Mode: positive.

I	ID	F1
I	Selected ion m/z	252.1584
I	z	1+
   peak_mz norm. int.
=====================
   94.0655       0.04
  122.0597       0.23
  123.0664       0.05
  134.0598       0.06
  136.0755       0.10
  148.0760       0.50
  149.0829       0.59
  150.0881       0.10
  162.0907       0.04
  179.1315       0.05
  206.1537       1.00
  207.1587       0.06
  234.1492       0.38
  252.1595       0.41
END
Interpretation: Ion C14H22NO3+, likely [M+H]+ of C14H21NO3; structure open. Confidence 0.96. Eluted at 140 s.

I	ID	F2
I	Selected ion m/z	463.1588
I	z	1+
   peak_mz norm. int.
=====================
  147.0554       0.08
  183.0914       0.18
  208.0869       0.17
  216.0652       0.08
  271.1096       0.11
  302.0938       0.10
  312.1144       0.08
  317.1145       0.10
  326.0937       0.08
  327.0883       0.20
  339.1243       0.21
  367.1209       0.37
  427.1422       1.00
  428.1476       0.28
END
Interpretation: Ion C24H23N4O6+, likely [M+H]+ of C24H22N4O6; structure open. Confidence 0.96. Eluted at 169 s.

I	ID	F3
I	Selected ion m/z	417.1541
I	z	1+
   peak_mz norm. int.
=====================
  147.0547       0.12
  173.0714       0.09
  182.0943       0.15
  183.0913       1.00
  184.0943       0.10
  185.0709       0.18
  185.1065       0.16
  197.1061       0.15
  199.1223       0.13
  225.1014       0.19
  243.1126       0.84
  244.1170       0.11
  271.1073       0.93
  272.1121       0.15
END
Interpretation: Composition C23H21N4O4+; not identified further. Confidence 0.98. Eluted at 175 s.
Ranked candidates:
  Tryptoquivaline Q, CC1(C)NC2N(C1=O)c1ccccc1C2(O)CC(C(=O)O)n1cnc2ccccc2c1=O as [M+H-H2O]+ (0.30)
  Tryptoquivaline U, CC1(C)NC2N(C1=O)c1ccccc1C21CC(n2cnc3ccccc3c2=O)C(=O)O1 as [M+H]+ (0.16)
  none of these (0.54)

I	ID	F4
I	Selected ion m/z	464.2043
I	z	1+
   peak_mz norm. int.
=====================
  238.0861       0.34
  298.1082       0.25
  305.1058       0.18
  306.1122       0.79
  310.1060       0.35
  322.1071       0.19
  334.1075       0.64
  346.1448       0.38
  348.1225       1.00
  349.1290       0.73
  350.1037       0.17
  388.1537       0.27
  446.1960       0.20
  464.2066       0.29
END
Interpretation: Composition C27H30NO6+; not identified further. Confidence 0.91. Eluted at 199 s.

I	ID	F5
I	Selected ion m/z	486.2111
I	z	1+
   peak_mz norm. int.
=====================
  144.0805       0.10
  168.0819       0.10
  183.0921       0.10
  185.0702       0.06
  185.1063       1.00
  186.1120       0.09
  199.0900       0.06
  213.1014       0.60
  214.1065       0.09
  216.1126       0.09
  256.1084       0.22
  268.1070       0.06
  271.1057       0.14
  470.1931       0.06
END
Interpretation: Composition C27H28N5O4+; not identified further. Class: Diazanaphthalenes. Confidence 0.98. Eluted at 201 s.
Ranked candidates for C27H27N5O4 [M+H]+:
  Scequinadoline F, CC(C)=C1NC(=O)C(CC2(O)c3ccccc3N3C(=O)C(C)(C)NC32)n2c1nc1ccccc1c2=O (0.14)
  none of these (0.86)

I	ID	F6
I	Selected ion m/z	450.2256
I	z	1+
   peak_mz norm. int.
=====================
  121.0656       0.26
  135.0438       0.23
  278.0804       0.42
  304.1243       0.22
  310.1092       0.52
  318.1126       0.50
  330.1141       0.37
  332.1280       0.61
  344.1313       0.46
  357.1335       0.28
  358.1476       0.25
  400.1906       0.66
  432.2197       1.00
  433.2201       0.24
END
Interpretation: Ion C27H32NO5+, likely [M+H]+ of C27H31NO5; structure open. Confidence 0.93. Eluted at 214 s.
Ranked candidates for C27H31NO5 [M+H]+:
  Yaequinolone J1, COc1ccc(C2(O)c3c(ccc4c3OC(C)(CCC=C(C)C)C=C4)NC(=O)C2OC)cc1 (0.17)
  Pesimquinolone D, C=C(C)C1CCC(C)=CC1c1ccc2c(c1O)C(O)(c1ccc(OC)cc1)C(OC)C(=O)N2 (0.05)
  none of these (0.78)

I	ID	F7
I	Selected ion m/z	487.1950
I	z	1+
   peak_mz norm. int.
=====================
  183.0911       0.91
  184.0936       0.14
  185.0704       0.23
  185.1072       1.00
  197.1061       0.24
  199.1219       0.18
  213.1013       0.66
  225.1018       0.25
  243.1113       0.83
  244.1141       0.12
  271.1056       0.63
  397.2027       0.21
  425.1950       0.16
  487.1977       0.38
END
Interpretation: Ion C27H27N4O5+, likely [M+H]+ of C27H26N4O5; structure open. Confidence 0.91. Eluted at 223 s.
Ranked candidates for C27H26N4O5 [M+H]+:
  CC(C)C(=O)c1nc2ccccc2c(=O)n1C1CC2(OC1=O)c1ccccc1N1C(=O)C(C)(C)NC12 (in silico) (0.09)
  Neosartoryadin A, CC1(C)NC2N(C1=O)c1ccccc1C21CC2n3c(nc4ccccc4c3=O)C(=O)C(C)(C)C2(O)O1 (0.04)
  none of these (0.87)

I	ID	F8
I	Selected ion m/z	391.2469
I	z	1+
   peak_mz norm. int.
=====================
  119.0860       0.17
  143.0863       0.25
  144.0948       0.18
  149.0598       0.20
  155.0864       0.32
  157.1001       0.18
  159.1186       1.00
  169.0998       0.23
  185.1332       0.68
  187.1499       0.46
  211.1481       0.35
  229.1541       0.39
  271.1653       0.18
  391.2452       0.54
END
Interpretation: Composition C23H35O5+; not identified further. Confidence 1.00. Eluted at 227 s.

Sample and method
Instrument: Maxis II HD Bruker q-TOF
Run type: standard
Title: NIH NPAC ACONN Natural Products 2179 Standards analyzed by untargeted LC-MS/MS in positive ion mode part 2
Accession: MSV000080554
